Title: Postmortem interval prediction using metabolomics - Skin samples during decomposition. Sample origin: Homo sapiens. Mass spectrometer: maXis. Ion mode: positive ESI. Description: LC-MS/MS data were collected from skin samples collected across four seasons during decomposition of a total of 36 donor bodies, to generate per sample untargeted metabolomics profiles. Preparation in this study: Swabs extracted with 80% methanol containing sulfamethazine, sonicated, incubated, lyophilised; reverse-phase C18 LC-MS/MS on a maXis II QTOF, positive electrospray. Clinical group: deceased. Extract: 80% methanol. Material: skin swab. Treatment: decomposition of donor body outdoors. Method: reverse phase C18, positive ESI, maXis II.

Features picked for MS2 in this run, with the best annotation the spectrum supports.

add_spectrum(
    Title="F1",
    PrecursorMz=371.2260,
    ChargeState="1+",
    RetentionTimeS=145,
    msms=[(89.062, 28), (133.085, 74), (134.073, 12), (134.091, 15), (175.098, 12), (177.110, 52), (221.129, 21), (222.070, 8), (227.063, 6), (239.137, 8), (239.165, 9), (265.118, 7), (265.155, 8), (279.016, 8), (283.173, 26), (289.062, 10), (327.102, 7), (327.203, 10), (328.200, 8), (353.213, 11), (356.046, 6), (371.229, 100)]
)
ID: Composition C16H35O9+; not identified further. Confidence 0.95.
Assigned peaks: 371.229 C16H35O9+ (precursor); 353.213 C16H33O8+ (H2O lost); 327.203 C14H31O8+ (C2H4O lost); 283.173 C12H27O7+ (C4H8O2 lost); 239.165 C14H23O3+; 175.098 C8H15O4+; 133.085 C6H13O3+; 89.062 C4H9O2+

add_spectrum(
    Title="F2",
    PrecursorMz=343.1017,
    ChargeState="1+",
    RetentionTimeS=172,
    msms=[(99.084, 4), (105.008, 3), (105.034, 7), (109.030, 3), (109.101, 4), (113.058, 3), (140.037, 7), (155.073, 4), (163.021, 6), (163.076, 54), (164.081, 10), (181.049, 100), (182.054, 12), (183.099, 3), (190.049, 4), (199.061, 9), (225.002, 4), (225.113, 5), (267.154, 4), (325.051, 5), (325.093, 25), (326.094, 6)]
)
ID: Composition C15H19O9+; not identified further. Confidence 0.99.
Assigned peaks: 325.093 C15H17O8+ (H2O lost); 225.113 C12H17O4+; 225.002 C9H5O7+; 199.061 C9H11O5+; 181.049 C9H9O4+; 163.076 C10H11O2+; 105.034 C7H5O+

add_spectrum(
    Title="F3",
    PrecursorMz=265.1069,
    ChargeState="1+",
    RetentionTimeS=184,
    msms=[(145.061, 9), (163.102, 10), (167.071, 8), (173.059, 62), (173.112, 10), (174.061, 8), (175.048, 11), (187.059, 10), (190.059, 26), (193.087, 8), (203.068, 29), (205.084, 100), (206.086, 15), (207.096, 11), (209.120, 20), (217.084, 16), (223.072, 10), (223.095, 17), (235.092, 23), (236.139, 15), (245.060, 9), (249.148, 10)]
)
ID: Composition C14H17O5+; not identified further. Confidence 0.91.
Assigned peaks: 223.095 C12H15O4+ (C2H2O lost); 217.084 C13H13O3+ (CH4O2 lost); 205.084 C12H13O3+ (C2H4O2 lost); 203.068 C12H11O3+ (C2H6O2 lost); 193.087 C11H13O3+ (C3H4O2 lost); 187.059 C8H11O5+ (C6H6 lost); 173.059 C11H9O2+ (C3H8O3 lost); 167.071 C9H11O3+ (C5H6O2 lost)

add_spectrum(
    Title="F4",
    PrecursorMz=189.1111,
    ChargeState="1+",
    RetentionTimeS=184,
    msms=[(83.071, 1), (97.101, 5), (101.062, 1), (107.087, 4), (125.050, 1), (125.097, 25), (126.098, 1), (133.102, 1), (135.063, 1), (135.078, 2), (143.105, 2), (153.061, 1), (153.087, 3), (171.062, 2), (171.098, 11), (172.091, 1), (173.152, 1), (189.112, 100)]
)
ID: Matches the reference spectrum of Azelaic acid. Formula C9H16O4, ion [M+H]+, structure O=C(O)CCCCCCCC(=O)O.
Assigned peaks: 189.112 C9H17O4+ (precursor); 143.105 C8H15O2+ (CH2O2 lost); 125.097 C8H13O+ (CH2O2 + H2O lost); 107.087 C8H11+ (CH6O4 lost); 97.101 C7H13+ (C2H4O4 lost)

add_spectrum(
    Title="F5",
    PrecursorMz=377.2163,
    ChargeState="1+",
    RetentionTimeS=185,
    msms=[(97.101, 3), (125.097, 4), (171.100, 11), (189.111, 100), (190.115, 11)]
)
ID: Composition C18H33O8+; not identified further. Class: Fatty Acyls. Confidence 1.00.
Assigned peaks: 189.111 C9H17O4+; 125.097 C8H13O+

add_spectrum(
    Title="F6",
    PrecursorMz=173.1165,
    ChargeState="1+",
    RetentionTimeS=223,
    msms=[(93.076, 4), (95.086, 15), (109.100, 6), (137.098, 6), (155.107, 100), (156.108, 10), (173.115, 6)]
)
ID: Ion C9H17O3+, likely [M+H]+ of C9H16O3; structure open. Confidence 0.96.
Ranked candidates for C9H16O3 [M+H]+: 0.20 4-oxononanoic acid, CCCCCC(=O)CCC(=O)O; 0.06 6-(2-hydroxybutyl)oxan-2-one, CCC(O)CC1CCCC(=O)O1; 0.74 something else
Assigned peaks: 155.107 C9H15O2+ (H2O lost); 137.098 C9H13O+ (2 H2O lost); 109.100 C8H13+ (CH2O2 + H2O lost); 95.086 C7H11+ (C2H6O3 lost)

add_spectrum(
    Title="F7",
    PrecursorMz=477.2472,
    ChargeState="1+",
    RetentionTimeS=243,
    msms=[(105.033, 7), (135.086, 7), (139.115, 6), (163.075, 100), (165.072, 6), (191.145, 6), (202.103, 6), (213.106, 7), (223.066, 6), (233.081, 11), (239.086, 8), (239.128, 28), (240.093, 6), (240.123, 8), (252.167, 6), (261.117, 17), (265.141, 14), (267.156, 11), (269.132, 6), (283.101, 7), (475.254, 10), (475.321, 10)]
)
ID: Ion C26H37O8+, likely [2M+H]+ of C13H18O4; structure open. Class: Benzene and substituted derivatives. This ion alone may not settle the call. Confidence 0.92.
Assigned peaks: 265.141 C15H21O4+; 239.128 C13H19O4+; 239.086 C19H11+; 233.081 C13H13O4+; 191.145 C13H19O+; 165.072 C13H9+; 163.075 C10H11O2+; 105.033 C7H5O+

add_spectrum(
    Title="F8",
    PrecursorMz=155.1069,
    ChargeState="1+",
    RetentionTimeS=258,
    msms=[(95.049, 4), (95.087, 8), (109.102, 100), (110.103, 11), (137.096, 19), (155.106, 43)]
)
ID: Ion C9H15O2+, likely [M+H]+ of C9H14O2; structure open. Confidence 0.97.
Ranked candidates for C9H14O2 [M+H]+: 0.43 2-nonen-4-olide, CCCCCC1C=CC(=O)O1; 0.05 2-butan-2-yl-2,3-dihydropyran-6-one, CCC(C)C1CC=CC(=O)O1; 0.03 2-butyl-3-methyl-2H-furan-5-one, CCCCC1OC(=O)C=C1C; 0.49 something else
Assigned peaks: 155.106 C9H15O2+ (precursor); 137.096 C9H13O+ (H2O lost); 109.102 C8H13+ (CH2O2 lost); 95.087 C7H11+ (C2H4O2 lost); 95.049 C6H7O+ (C3H8O lost)

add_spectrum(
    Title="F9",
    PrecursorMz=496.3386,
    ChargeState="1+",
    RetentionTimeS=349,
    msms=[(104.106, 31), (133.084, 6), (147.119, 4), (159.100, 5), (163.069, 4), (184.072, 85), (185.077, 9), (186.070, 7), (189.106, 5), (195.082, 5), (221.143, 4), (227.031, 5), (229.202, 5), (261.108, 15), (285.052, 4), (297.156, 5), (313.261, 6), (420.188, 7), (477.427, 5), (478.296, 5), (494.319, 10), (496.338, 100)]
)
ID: Fragments are those of a lysophosphatidylcholine. Mass fits LPC 16:0, C24H50NO7P, as [M+H]+.
Assigned peaks: 496.338 C24H51NO7P+ (precursor); 261.108 C8H22O7P+; 227.031 C6H12O7P+; 195.082 C14H11O+; 184.072 C5H15NO4P+; 159.100 C8H15O3+; 147.119 C11H15+; 104.106 C5H14NO+

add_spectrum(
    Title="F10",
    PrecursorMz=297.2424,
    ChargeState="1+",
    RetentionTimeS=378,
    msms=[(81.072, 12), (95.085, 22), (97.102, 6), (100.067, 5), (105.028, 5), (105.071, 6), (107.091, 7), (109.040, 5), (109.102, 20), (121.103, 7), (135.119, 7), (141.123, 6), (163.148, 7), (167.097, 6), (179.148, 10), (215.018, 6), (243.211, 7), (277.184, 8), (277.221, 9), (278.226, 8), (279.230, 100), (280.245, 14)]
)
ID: Composition C18H33O3+; not identified further. Confidence 0.99.
Assigned peaks: 279.230 C18H31O2+ (H2O lost); 243.211 C18H27+ (3 H2O lost); 163.148 C12H19+; 121.103 C9H13+; 109.102 C8H13+; 105.071 C8H9+; 97.102 C7H13+; 95.085 C7H11+

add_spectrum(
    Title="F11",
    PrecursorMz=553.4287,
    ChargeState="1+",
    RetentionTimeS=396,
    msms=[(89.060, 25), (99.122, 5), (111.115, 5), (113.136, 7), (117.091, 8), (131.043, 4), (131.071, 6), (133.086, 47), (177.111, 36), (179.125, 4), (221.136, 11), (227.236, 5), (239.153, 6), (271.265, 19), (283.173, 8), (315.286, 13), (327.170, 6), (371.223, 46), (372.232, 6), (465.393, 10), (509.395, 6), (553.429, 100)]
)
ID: Ion C29H61O9+, likely [M+H]+ of C29H60O9; structure open. Confidence 0.94.
Ranked candidates for C29H60O9 [M+H]+: 0.36 CCCCCCCCCCCCCOCCOCCOCCOCCOCCOCCOCCOCCO; 0.05 CC(C)CCCCCCCCCCOCCOCCOCCOCCOCCOCCOCCOCCO; 0.59 something else
Assigned peaks: 553.429 C29H61O9+ (precursor); 315.286 C19H39O3+; 283.173 C12H27O7+; 271.265 C17H35O2+; 227.236 C15H31O+; 221.136 C10H21O5+; 177.111 C8H17O4+; 133.086 C6H13O3+; 131.071 C6H11O3+; 117.091 C6H13O2+; 89.060 C4H9O2+

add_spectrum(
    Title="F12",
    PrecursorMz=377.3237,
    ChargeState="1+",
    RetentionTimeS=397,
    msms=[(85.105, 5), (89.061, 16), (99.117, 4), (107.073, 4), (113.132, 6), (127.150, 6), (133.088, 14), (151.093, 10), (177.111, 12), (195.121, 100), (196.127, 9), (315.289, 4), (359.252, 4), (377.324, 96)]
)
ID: Ion C21H45O5+, likely [M+H]+ of C21H44O5; structure open. Class: Organooxygen compounds. Confidence 0.94.
Ranked candidates for C21H44O5 [M+H]+: 0.43 2-[2-[2-(2-tridecoxyethoxy)ethoxy]ethoxy]ethanol, CCCCCCCCCCCCCOCCOCCOCCOCCO; 0.05 2-[2-[2-[2-(11-methyldodecoxy)ethoxy]ethoxy]ethoxy]ethanol, CC(C)CCCCCCCCCCOCCOCCOCCOCCO; 0.52 something else
Assigned peaks: 377.324 C21H45O5+ (precursor); 195.121 C8H19O5+; 127.150 C9H19+; 113.132 C8H17+; 99.117 C7H15+

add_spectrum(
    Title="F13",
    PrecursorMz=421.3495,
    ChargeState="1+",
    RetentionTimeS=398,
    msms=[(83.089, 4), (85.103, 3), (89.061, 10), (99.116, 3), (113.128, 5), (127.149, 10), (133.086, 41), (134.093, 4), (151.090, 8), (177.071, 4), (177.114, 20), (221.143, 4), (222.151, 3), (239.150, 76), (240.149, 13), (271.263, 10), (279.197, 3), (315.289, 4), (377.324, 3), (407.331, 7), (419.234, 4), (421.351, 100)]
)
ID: Ion C23H49O6+, likely [M+H]+ of C23H48O6; structure open. Confidence 0.93.
Ranked candidates for C23H48O6 [M+H]+: 0.46 2-[2-[2-[2-(2-tridecoxyethoxy)ethoxy]ethoxy]ethoxy]ethanol, CCCCCCCCCCCCCOCCOCCOCCOCCOCCO; 0.04 CC(C)CC(C)CC(C)CC(C)COCCOCCOCCOCCOCCO; 0.03 CC(C)CC(C)CCCC(C)CCOCCOCCOCCOCCOCCO; 0.47 something else
Assigned peaks: 421.351 C23H49O6+ (precursor); 377.324 C21H45O5+ (C2H4O lost); 315.289 C19H39O3+; 271.263 C17H35O2+; 239.150 C10H23O6+; 127.149 C9H19+

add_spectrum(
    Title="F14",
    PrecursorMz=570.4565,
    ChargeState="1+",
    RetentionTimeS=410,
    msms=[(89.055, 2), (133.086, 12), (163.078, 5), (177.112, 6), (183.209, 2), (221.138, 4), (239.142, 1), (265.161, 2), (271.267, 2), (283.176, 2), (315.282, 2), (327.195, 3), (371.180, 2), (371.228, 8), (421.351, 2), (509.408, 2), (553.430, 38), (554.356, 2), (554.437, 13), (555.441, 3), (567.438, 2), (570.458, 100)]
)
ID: Ion C29H64NO9+, likely [M+NH4]+ of C29H60O9; structure open. Class: Organooxygen compounds. Confidence 0.93.
Ranked candidates for C29H60O9 [M+NH4]+: 0.33 CCCCCCCCCCCCCOCCOCCOCCOCCOCCOCCOCCOCCO; 0.07 CC(C)CCCCCCCCCCOCCOCCOCCOCCOCCOCCOCCOCCO; 0.60 something else
Assigned peaks: 570.458 C29H64NO9+ (precursor); 553.430 C29H61O9+ (NH3 lost); 509.408 C27H57O8+ (C2H7NO lost); 421.351 C23H49O6+; 371.228 C16H35O9+; 283.176 C12H27O7+; 221.138 C10H21O5+; 183.209 C13H27+; 177.112 C8H17O4+; 133.086 C6H13O3+

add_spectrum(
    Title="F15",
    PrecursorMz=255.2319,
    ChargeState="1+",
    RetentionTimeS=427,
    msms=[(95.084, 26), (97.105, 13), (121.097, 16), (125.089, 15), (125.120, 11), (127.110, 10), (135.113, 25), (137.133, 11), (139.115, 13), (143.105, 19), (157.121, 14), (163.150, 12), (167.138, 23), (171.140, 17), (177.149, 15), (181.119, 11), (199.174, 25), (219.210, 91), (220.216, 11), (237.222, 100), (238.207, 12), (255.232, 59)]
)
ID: Composition C16H31O2+; not identified further. Confidence 0.98.
Ranked candidates for C16H30O2 [M+H]+: 0.13 5-hexadecanolide, CCCCCCCCCCCC1CCCC(=O)O1; 0.87 something else
Assigned peaks: 255.232 C16H31O2+ (precursor); 237.222 C16H29O+ (H2O lost); 219.210 C16H27+ (2 H2O lost); 171.140 C10H19O2+ (C6H12 lost); 157.121 C9H17O2+ (C7H14 lost); 143.105 C8H15O2+; 137.133 C10H17+; 95.084 C7H11+

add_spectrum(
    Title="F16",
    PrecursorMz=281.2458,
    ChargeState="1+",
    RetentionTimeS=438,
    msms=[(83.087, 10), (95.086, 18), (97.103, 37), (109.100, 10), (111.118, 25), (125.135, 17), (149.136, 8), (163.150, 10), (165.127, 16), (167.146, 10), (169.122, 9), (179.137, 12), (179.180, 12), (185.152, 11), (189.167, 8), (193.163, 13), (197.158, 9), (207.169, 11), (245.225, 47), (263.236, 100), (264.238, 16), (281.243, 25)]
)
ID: Composition C18H33O2+; not identified further. Confidence 1.00.
Assigned peaks: 263.236 C18H31O+ (H2O lost); 245.225 C18H29+ (2 H2O lost); 185.152 C11H21O2+ (C7H12 lost); 179.180 C13H23+; 169.122 C10H17O2+; 165.127 C11H17O+; 111.118 C8H15+; 109.100 C8H13+; 97.103 C7H13+; 95.086 C7H11+; 83.087 C6H11+

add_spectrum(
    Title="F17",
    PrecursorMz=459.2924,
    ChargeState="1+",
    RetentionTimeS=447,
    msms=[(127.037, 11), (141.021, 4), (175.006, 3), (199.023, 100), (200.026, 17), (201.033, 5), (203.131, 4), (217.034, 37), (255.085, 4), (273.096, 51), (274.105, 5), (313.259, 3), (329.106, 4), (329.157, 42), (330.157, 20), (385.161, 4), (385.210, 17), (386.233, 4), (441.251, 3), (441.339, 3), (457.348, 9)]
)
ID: Ion C24H43O8+, likely [M+H]+ of C24H42O8; structure open. Confidence 0.92.
Ranked candidates for C24H42O8 [M+H]+: 0.40 tetrabutyl butane-1,2,3,4-tetracarboxylate, CCCCOC(=O)CC(C(=O)OCCCC)C(CC(=O)OCCCC)C(=O)OCCCC; 0.10 tetrakis(2-methylpropyl) butane-1,2,3,4-tetracarboxylate, CC(C)COC(=O)CC(C(=O)OCC(C)C)C(CC(=O)OCC(C)C)C(=O)OCC(C)C; 0.04 tetrabutan-2-yl butane-1,2,3,4-tetracarboxylate, CCC(C)OC(=O)CC(C(=O)OC(C)CC)C(CC(=O)OC(C)CC)C(=O)OC(C)CC; 0.04 tetrabutyl butane-1,2,2,4-tetracarboxylate, CCCCOC(=O)CCC(CC(=O)OCCCC)(C(=O)OCCCC)C(=O)OCCCC; 0.42 something else
Assigned peaks: 329.157 C16H25O7+; 273.096 C12H17O7+; 217.034 C8H9O7+; 199.023 C8H7O6+

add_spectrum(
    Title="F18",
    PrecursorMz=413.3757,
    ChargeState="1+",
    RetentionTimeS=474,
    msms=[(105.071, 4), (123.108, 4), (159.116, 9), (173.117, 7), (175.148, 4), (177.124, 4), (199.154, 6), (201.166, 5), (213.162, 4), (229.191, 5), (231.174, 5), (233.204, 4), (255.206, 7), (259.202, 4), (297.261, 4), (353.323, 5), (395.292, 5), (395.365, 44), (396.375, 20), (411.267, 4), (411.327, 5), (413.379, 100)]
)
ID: Composition C29H49O+; not identified further. Confidence 0.93.
Assigned peaks: 413.379 C29H49O+ (precursor); 395.365 C29H47+ (H2O lost); 353.323 C26H41+ (C3H8O lost); 297.261 C22H33+; 231.174 C16H23O+; 213.162 C16H21+; 201.166 C15H21+; 175.148 C13H19+; 159.116 C12H15+; 105.071 C8H9+
